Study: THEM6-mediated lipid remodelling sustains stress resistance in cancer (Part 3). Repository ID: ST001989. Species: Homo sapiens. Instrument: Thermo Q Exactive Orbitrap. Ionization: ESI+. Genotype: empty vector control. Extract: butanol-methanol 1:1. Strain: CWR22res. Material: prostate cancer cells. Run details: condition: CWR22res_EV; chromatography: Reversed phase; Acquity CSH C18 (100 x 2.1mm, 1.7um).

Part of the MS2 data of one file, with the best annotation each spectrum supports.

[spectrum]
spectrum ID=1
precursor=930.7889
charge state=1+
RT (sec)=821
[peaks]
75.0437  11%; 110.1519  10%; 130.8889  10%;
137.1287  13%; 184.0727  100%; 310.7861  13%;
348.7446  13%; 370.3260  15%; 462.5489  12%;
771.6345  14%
Fragments are those of a phosphatidylcholine. Mass fits PC 46:0, C54H108NO8P, as [M+H]+. Sum composition; the individual chains are not resolved.
Annotated peaks: m/z 184.0727 C5H15NO4P+; m/z 75.0437 C3H7O2+

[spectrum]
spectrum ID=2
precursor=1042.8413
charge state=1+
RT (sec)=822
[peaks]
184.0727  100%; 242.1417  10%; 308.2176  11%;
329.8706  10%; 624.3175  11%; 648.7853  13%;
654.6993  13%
Not annotated.

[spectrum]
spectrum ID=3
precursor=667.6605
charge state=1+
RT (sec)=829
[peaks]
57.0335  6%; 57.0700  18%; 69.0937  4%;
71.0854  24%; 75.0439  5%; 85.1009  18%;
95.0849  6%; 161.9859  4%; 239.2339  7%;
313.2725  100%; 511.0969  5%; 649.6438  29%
The ion is C43H87O4+. Class: Glycerolipids.
Annotated peaks: m/z 313.2725 C19H37O3+; m/z 95.0849 C7H11+; m/z 85.1009 C6H13+; m/z 75.0439 C3H7O2+; m/z 71.0854 C5H11+; m/z 57.0700 C4H9+; m/z 57.0335 C3H5O+

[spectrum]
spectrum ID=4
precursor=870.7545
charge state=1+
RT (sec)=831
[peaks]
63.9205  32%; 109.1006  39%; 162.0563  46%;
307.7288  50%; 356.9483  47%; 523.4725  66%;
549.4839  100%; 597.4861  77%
The ion is C55H100NO6+. Class: Glycerolipids.
Annotated peaks: m/z 597.4861 C39H65O4+; m/z 549.4839 C35H65O4+; m/z 109.1006 C8H13+

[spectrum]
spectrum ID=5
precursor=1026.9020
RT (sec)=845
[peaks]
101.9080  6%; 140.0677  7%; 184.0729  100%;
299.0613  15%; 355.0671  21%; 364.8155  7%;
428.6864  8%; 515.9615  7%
Unassigned.

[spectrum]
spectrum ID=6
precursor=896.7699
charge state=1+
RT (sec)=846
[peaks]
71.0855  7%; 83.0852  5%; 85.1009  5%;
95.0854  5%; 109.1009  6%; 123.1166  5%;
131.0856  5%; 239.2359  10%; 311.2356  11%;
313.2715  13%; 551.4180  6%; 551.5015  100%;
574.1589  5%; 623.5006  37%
Level 3: TG 54:6 | C57H98O6 | [M+NH4]+. Sum composition; the individual chains are not resolved.
Annotated peaks: m/z 623.5006 C41H67O4+; m/z 551.5015 C35H67O4+; m/z 313.2715 C19H37O3+; m/z 311.2356 C22H31O+; m/z 239.2359 C16H31O+; m/z 131.0856 C10H11+; m/z 123.1166 C9H15+; m/z 109.1009 C8H13+; m/z 95.0854 C7H11+; m/z 85.1009 C6H13+; m/z 83.0852 C6H11+; m/z 71.0855 C5H11+

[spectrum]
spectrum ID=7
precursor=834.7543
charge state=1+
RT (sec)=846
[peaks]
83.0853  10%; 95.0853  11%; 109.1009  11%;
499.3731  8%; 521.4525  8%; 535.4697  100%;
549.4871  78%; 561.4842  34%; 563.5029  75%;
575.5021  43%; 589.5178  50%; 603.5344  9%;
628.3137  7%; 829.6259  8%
Lipid: TG 49:2 (C52H96O6, [M+NH4]+).
Annotated peaks: m/z 603.5344 C39H71O4+; m/z 589.5178 C38H69O4+; m/z 575.5021 C37H67O4+; m/z 563.5029 C36H67O4+; m/z 561.4842 C36H65O4+; m/z 549.4871 C35H65O4+; m/z 535.4697 C34H63O4+; m/z 521.4525 C33H61O4+; m/z 109.1009 C8H13+; m/z 95.0853 C7H11+; m/z 83.0853 C6H11+

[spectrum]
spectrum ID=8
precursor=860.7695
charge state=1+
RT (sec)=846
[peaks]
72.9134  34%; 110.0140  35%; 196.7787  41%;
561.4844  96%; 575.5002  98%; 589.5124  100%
triacylglycerol; TG 51:3; C54H98O6; [M+NH4]+.
Annotated peaks: m/z 575.5002 C37H67O4+; m/z 561.4844 C36H65O4+

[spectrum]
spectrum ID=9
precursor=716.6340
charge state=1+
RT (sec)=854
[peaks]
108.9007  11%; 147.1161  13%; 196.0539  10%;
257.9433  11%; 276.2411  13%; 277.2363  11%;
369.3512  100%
Lipid: CE 22:5 (C49H78O2, [M+NH4]+).
Annotated peaks: m/z 369.3512 C27H45+; m/z 147.1161 C11H15+

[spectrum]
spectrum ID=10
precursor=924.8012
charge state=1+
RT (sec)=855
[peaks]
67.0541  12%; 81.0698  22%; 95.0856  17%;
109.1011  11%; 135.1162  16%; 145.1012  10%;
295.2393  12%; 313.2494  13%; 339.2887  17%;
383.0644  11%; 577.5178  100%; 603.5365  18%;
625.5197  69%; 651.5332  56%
triacylglycerol; TG 56:6; C59H102O6; [M+NH4]+. Sum composition; the individual chains are not resolved.
Annotated peaks: m/z 651.5332 C43H71O4+; m/z 625.5197 C41H69O4+; m/z 603.5365 C42H69NO+•; m/z 577.5178 C37H69O4+; m/z 339.2887 C21H39O3+; m/z 145.1012 C11H13+; m/z 135.1162 C10H15+; m/z 109.1011 C8H13+; m/z 95.0856 C7H11+; m/z 81.0698 C6H9+; m/z 67.0541 C5H7+

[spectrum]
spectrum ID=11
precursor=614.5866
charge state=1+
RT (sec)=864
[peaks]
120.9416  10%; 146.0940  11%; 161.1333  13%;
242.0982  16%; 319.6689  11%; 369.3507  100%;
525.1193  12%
Level 3: CE 14:0 | C41H72O2 | [M+NH4]+.
Annotated peaks: m/z 369.3507 C27H45+

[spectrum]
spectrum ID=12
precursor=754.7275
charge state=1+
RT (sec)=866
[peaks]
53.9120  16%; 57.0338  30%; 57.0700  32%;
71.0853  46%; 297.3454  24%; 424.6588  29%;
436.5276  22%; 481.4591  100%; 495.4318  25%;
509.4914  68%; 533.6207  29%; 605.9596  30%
Ion formula probably C47H96NO5+.
Annotated peaks: m/z 509.4914 C33H65O3+; m/z 481.4591 C31H61O3+; m/z 71.0853 C5H11+; m/z 57.0700 C4H9+; m/z 57.0338 C3H5O+

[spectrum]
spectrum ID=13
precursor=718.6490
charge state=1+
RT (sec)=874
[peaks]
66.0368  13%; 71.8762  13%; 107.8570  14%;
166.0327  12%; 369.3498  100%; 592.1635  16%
Level 3: CE 22:4 | C49H80O2 | [M+NH4]+.
Annotated peaks: m/z 369.3498 C27H45+

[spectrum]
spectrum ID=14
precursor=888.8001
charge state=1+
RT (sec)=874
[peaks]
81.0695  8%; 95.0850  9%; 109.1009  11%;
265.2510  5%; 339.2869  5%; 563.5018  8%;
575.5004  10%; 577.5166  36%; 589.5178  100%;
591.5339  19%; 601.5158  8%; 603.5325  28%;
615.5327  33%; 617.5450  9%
Level 3: TG 53:3 | C56H102O6 | [M+NH4]+.
Annotated peaks: m/z 615.5327 C40H71O4+; m/z 603.5325 C39H71O4+; m/z 601.5158 C39H69O4+; m/z 591.5339 C38H71O4+; m/z 589.5178 C38H69O4+; m/z 577.5166 C37H69O4+; m/z 575.5004 C37H67O4+; m/z 563.5018 C36H67O4+; m/z 339.2869 C21H39O3+; m/z 265.2510 C18H33O+; m/z 109.1009 C8H13+; m/z 95.0850 C7H11+; m/z 81.0695 C6H9+

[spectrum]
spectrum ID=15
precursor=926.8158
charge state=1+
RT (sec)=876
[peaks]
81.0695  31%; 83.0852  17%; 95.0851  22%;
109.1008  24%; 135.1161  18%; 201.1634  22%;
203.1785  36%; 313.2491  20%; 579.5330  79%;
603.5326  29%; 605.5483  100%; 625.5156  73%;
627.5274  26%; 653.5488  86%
[M+NH4]+ of TG 56:5, C59H104O6 (rule-based lipid annotation).
Annotated peaks: m/z 653.5488 C43H73O4+; m/z 625.5156 C41H69O4+; m/z 605.5483 C39H73O4+; m/z 603.5326 C39H71O4+; m/z 579.5330 C37H71O4+; m/z 203.1785 C15H23+; m/z 201.1634 C15H21+; m/z 135.1161 C10H15+; m/z 109.1008 C8H13+; m/z 95.0851 C7H11+; m/z 83.0852 C6H11+; m/z 81.0695 C6H9+

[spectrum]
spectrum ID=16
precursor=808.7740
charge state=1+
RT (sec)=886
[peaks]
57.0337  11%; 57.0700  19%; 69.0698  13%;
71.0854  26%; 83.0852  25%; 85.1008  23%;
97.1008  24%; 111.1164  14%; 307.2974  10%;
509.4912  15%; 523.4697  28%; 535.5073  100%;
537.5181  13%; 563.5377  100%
C51H102NO5+; most likely C51H98O5 as [M+NH4]+. No structure assigned. Class: Glycerolipids.
Annotated peaks: m/z 563.5377 C37H71O3+; m/z 535.5073 C35H67O3+; m/z 523.4697 C33H63O4+; m/z 509.4912 C33H65O3+; m/z 307.2974 C21H39O+; m/z 111.1164 C8H15+; m/z 97.1008 C7H13+; m/z 85.1008 C6H13+; m/z 83.0852 C6H11+; m/z 71.0854 C5H11+; m/z 69.0698 C5H9+; m/z 57.0700 C4H9+; m/z 57.0337 C3H5O+

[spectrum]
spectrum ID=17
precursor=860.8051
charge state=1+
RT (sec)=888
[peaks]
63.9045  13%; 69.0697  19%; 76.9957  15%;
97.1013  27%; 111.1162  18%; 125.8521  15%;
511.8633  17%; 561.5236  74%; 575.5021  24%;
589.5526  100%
C55H106NO5+; most likely C55H102O5 as [M+NH4]+. No structure assigned. Class: Glycerolipids.
Annotated peaks: m/z 589.5526 C39H73O3+; m/z 575.5021 C37H67O4+; m/z 561.5236 C37H69O3+; m/z 111.1162 C8H15+; m/z 97.1013 C7H13+; m/z 69.0697 C5H9+

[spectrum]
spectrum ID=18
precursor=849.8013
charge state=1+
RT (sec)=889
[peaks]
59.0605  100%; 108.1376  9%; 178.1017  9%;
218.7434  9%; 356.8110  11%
The ion is C53H105N2O5+. This ion alone may not settle the call.
Annotated peaks: m/z 59.0605 C2H7N2+

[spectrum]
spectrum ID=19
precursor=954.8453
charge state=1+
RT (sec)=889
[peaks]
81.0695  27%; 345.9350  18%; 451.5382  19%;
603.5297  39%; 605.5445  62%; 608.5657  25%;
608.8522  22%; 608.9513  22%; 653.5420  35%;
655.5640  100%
Lipid: TG 58:5 (C61H108O6, [M+NH4]+).
Annotated peaks: m/z 655.5640 C43H75O4+; m/z 81.0695 C6H9+

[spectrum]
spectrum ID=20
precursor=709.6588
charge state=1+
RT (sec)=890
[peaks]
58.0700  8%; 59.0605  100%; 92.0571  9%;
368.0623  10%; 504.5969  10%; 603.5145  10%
The ion is C47H85N2O2+. This ion alone may not settle the call.
Annotated peaks: m/z 59.0605 C2H7N2+
